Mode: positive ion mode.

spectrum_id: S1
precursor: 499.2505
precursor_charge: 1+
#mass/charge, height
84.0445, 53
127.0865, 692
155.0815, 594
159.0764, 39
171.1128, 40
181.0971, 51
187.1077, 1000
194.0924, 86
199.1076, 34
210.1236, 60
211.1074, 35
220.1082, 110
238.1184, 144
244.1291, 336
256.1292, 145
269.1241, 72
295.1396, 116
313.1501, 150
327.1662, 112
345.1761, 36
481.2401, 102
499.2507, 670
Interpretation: Fragments: 187.1077 C8H15N2O3+, 155.0815 C7H11N2O2+, 127.0865 C6H11N2O+. Ion C21H35N6O8+, likely [M+H]+ of C21H34N6O8; structure open. Class: Polypeptides. tR 0.5 min.
Chance of each structure for C21H34N6O8 [M+H]+: CC(NC(=O)C1CCCN1C(=O)CNC(=O)C(NC(=O)C1CCCN1C(=O)CN)C(C)O)C(=O)O (in silico) 0.18; not listed 0.82

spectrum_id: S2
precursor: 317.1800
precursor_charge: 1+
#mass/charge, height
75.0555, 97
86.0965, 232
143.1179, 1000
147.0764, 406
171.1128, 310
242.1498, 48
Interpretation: Fragment formulas: 171.1128 C8H15N2O2+, 147.0764 C5H11N2O3+, 143.1179 C7H15N2O+, 86.0965 C5H12N+. Ion C13H25N4O5+, likely [M+H]+ of C13H24N4O5; structure open. Class: Polypeptides. tR 0.6 min.

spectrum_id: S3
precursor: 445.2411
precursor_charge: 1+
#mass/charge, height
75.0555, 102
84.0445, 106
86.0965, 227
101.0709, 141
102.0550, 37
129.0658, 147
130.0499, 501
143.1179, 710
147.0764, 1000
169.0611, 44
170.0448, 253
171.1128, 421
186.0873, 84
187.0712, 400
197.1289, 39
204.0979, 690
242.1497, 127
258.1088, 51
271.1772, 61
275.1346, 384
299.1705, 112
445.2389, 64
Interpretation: Fragments: 204.0979 C7H14N3O4+, 187.0712 C7H11N2O4+, 171.1128 C8H15N2O2+, 147.0764 C5H11N2O3+, 143.1179 C7H15N2O+, 130.0499 C5H8NO3+. Ion C18H33N6O7+, likely [M+H]+ of C18H32N6O7; structure open. tR 0.6 min.
Chance of each structure for C18H32N6O7 [M+H]+: CCC(C)C(NC(=O)CN)C(=O)NC(C)C(=O)NCC(=O)NC(CCC(N)=O)C(=O)O 0.09; CC(C)CC(NC(=O)CN)C(=O)NC(C)C(=O)NCC(=O)NC(CCC(N)=O)C(=O)O (in silico) 0.03; not listed 0.88

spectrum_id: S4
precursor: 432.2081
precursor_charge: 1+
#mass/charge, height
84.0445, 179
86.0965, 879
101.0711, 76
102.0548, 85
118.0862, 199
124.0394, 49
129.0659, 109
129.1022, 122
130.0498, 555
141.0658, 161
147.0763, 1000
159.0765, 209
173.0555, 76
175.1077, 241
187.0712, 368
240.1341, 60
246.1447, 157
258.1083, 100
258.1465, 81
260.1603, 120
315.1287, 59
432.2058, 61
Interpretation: Peaks explained: 147.0763 C5H11N2O3+, 130.0498 C5H8NO3+, 86.0965 C5H12N+. Ion C17H30N5O8+, likely [M+H]+ of C17H29N5O8; structure open. tR 0.6 min.

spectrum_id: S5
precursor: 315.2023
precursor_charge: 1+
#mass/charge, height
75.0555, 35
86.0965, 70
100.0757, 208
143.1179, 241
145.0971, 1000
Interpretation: Assigned ions: 145.0971 C6H13N2O2+, 143.1179 C7H15N2O+. Ion C14H27N4O4+, likely [M+H]+ of C14H26N4O4; structure open. Class: Carboxylic acids and derivatives. tR 0.6 min.

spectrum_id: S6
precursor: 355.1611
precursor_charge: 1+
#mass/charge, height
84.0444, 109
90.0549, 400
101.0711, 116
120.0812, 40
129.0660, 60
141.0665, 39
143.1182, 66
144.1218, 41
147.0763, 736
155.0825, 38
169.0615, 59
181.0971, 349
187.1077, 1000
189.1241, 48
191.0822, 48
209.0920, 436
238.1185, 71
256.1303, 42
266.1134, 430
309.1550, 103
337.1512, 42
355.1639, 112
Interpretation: Fragments: 187.1077 C8H15N2O3+, 147.0763 C5H11N2O3+. Ion C15H23N4O6+, likely [M+H]+ of C15H22N4O6; structure open. Class: Polypeptides. tR 0.6 min.
Chance of each structure: CC(NC(=O)C1CCCN1C(=O)CNC(=O)C1CCC(=O)N1)C(=O)O as [M+H]+ (in silico) 0.17; CC(NC(=O)C1CCCN1C(=O)CNC(=O)C(N)CCC(=O)O)C(=O)O as [M+H-H2O]+ (in silico) 0.03; not listed 0.80

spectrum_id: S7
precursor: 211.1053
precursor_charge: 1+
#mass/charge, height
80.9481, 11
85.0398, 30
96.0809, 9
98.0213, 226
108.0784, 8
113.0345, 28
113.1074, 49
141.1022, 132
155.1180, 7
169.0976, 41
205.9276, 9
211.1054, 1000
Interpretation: Main product ions: 169.0976 C8H13N2O2+, 141.1022 C7H13N2O+, 113.1074 C6H13N2+, 98.0213 C2H5NNaO2+. Ion C8H16N2NaO3+, likely [M+Na]+ of C8H16N2O3; structure open. Class: Carboxylic acids and derivatives. tR 0.7 min.
Chance of each structure for C8H16N2O3 [M+Na]+: Gly-Leu, CC(C)CC(NC(=O)CN)C(=O)O 0.06; isoleucylglycine, CCC(C)C(N)C(=O)NCC(=O)O 0.04; not listed 0.90

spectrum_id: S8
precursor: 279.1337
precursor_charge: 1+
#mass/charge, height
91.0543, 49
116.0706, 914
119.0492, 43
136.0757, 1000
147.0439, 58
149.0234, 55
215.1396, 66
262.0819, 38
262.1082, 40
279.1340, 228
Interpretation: The precursor loses H3N (ammonia) to 262.1082. Marker ions: 136.0757 tyrosine immonium, 91.0543 benzyl/tropylium. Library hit: tyrosyl-proline; C14H18N2O4; [M+H]+; NC(Cc1ccc(O)cc1)C(=O)N1CCCC1C(=O)O. Compound class: Carboxylic acids and derivatives. tR 0.7 min.

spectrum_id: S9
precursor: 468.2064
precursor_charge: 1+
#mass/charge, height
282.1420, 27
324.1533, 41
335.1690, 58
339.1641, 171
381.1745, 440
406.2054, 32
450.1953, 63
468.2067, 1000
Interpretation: Ion C18H31N5NaO8+, likely [M+Na]+ of C18H31N5O8; structure open. Another ion of the same compound would help confirm this. tR 0.8 min.

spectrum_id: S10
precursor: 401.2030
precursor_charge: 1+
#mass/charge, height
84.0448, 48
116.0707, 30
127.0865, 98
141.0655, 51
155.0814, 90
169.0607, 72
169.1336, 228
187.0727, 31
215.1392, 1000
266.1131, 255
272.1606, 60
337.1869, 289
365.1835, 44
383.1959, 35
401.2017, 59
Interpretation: Ion C17H29N4O7+, likely [M+H]+ of C17H28N4O7; structure open. Class: Polypeptides. tR 0.8 min.
Chance of each structure for C17H28N4O7 [M+H]+: CC(C)C(NC(=O)C1CCCN1C(=O)CNC(=O)C(N)CCC(=O)O)C(=O)O (in silico) 0.22; not listed 0.78

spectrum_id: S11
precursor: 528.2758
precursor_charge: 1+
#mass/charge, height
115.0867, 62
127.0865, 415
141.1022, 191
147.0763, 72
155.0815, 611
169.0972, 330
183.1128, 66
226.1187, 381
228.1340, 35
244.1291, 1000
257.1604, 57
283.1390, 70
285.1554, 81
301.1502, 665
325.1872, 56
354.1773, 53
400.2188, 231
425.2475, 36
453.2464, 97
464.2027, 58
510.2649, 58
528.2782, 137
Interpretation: Fragment formulas: 301.1502 C12H21N4O5+, 244.1291 C10H18N3O4+. Ion C22H38N7O8+, likely [M+H]+ of C22H37N7O8; structure open. tR 0.9 min.

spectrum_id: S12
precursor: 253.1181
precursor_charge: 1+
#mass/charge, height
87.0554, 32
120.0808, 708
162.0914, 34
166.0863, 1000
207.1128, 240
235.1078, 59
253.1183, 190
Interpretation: Losses: CH2O2 (formic acid (or H2O + CO)) to 207.1128, C3H5NO2 (a serine residue) to 166.0863. Marker ions: 120.0808 phenylalanine immonium. Formula C12H16N2O4, ion [M+H]+. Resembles Ser-phe (c1ccccc1CC(NC(=O)C(N)CO)C(=O)O) but not peak for peak; possibly an isomer. (Organic acids and derivatives / Carboxylic acids and derivatives). tR 0.9 min.

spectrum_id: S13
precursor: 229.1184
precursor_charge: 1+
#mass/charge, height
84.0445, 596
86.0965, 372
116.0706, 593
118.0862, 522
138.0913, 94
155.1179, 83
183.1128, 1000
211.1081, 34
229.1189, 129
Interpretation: Fragment formulas: 183.1128 C9H15N2O2+, 138.0913 C8H12NO+, 118.0862 C5H12NO2+, 116.0706 C5H10NO2+, 86.0965 C5H12N+, 84.0445 C4H6NO+. C10H16N2O4, [M+H]+: Pyroglutamylvaline or an isomer (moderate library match). CC(C)C(NC(=O)C1CCC(=O)N1)C(=O)O. Compound class: Organic acids and derivatives / Carboxylic acids and derivatives. tR 1.0 min.

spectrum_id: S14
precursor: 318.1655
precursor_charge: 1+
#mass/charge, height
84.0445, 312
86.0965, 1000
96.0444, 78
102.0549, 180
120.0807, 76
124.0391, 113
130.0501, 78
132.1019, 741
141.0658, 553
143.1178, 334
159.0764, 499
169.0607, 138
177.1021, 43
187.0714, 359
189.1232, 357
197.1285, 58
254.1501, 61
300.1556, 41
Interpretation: Fragment formulas: 159.0764 C6H11N2O3+, 141.0658 C6H9N2O2+, 132.1019 C6H14NO2+, 86.0965 C5H12N+. Ion C13H24N3O6+, likely [M+H]+ of C13H23N3O6; structure open. tR 1.0 min.

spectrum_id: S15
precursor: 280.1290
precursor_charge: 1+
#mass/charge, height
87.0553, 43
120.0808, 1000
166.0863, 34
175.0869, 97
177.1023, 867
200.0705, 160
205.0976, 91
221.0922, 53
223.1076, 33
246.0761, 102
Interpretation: Fragment formulas: 177.1023 C10H13N2O+, 120.0808 C8H10N+. Tentative: asparaginyl-phenylalanine (C13H17N3O4, [M+H]+), NC(=O)CC(N)C(=O)NC(Cc1ccccc1)C(=O)O, or a close isomer. Belongs to Carboxylic acids and derivatives. tR 1.0 min.

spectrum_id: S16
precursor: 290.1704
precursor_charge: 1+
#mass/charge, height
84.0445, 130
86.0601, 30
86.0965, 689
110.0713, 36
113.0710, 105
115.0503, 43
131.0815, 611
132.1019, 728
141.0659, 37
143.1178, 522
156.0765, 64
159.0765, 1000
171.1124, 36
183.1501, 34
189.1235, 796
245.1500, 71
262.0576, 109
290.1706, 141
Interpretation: Peaks explained: 189.1235 C8H17N2O3+, 159.0765 C6H11N2O3+, 143.1178 C7H15N2O+, 132.1019 C6H14NO2+, 131.0815 C5H11N2O2+, 86.0965 C5H12N+. Ion C12H24N3O5+, likely [M+H]+ of C12H23N3O5; structure open. Class: Carboxylic acids and derivatives. tR 1.2 min.
Chance of each structure for C12H23N3O5 [M+H]+: Thr-Gly-Leu, CC(C)CC(NC(=O)CNC(=O)C(N)C(C)O)C(=O)O 0.06; Thr-Gly-Ile, CCC(C)C(NC(=O)CNC(=O)C(N)C(C)O)C(=O)O 0.04; not listed 0.90

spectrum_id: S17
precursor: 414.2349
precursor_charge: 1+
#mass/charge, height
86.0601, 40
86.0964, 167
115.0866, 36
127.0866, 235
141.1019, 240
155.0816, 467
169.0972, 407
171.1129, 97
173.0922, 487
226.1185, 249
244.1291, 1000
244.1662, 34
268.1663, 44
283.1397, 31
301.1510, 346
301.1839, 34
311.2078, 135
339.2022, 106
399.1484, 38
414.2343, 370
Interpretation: Main product ions: 244.1291 C10H18N3O4+, 173.0922 C7H13N2O3+, 155.0816 C7H11N2O2+. Ion C18H32N5O6+, likely [M+H]+ of C18H31N5O6; structure open. Class: Polypeptides. tR 1.2 min.

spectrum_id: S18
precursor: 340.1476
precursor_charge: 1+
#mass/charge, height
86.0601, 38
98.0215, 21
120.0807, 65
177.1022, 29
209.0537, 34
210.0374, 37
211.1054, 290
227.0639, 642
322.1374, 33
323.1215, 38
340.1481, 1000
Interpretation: Peaks explained: 227.0639 C7H12N2NaO5+, 211.1054 C8H16N2NaO3+, 120.0807 C8H10N+, 86.0601 C4H8NO+. Ion C13H23N3NaO6+, likely [M+Na]+ of C13H23N3O6; structure open. Class: Carboxylic acids and derivatives. tR 1.3 min.

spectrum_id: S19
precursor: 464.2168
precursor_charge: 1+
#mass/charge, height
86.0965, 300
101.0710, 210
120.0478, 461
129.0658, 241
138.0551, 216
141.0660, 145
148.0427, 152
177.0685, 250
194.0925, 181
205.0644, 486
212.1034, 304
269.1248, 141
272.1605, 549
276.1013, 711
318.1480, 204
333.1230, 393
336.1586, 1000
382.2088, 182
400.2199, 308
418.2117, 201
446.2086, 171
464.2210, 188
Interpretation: Main product ions: 336.1586 C13H26N3O5S+, 276.1013 C10H18N3O4S+, 272.1605 C12H22N3O4+, 120.0478 C4H10NOS+. Ion C18H34N5O7S+, likely [M+H]+ of C18H33N5O7S; structure open. tR 1.3 min.

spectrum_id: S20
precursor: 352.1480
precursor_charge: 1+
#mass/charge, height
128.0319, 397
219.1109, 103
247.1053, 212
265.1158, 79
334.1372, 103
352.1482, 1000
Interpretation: Peaks explained: 247.1053 C11H16N2NaO3+, 219.1109 C10H16N2NaO2+, 128.0319 C3H7NNaO3+. Ion C14H23N3NaO6+, likely [M+Na]+ of C14H23N3O6; structure open. tR 1.5 min.

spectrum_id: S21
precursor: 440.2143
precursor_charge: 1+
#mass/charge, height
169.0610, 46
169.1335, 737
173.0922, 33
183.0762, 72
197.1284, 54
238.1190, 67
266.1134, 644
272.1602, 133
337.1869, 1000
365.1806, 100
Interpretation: Main product ions: 337.1869 C16H25N4O4+, 272.1602 C12H22N3O4+, 266.1134 C12H16N3O4+, 169.1335 C9H17N2O+. Ion C19H30N5O7+, likely [M+H]+ of C19H29N5O7; structure open. Class: Polypeptides. tR 1.5 min.
Chance of each structure for C19H29N5O7 [M+H]+: CC(C)C(NC(=O)C1CCCN1C(=O)CNC(=O)C1CCC(=O)N1)C(=O)NCC(=O)O (in silico) 0.22; not listed 0.78

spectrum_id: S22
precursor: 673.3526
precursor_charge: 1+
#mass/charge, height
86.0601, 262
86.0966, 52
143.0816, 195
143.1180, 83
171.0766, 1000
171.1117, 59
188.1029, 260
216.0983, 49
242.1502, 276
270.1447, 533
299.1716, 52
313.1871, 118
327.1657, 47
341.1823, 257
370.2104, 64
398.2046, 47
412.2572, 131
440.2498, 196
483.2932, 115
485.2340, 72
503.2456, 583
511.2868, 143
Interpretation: Ion C28H49N8O11+, likely [M+H]+ of C28H48N8O11; structure open. tR 1.9 min.

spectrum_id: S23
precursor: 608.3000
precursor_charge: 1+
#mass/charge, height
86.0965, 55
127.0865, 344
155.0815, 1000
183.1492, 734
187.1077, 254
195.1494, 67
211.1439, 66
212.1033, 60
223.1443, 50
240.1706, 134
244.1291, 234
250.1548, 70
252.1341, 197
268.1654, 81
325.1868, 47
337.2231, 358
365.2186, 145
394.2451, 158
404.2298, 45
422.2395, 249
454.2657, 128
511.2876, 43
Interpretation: Ion C25H43N7NaO9+, likely [M+Na]+ of C25H43N7O9; structure open. Another ion of the same compound would help confirm this. tR 2.0 min.

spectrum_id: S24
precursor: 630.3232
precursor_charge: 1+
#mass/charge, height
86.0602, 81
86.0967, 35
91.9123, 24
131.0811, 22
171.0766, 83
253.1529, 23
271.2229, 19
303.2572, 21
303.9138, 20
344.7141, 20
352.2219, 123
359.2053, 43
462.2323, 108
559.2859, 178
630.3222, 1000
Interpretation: Ion C28H45N7NaO8+, likely [M+Na]+ of C28H45N7O8; structure open. Class: Polypeptides. Another ion of the same compound would help confirm this. tR 2.0 min.

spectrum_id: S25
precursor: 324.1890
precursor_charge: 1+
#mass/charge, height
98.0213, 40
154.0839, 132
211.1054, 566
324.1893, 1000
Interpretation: Ion C14H27N3NaO4+, likely [M+Na]+ of C14H27N3O4; structure open. tR 2.2 min.

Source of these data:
Mass spectrometer: Q Exactive
Preparation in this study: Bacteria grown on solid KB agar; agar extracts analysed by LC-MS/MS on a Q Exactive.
Medium: KB agar
Run type: medium control
Dataset: Pseud Bac interaction
Tags: Bacterial interactions
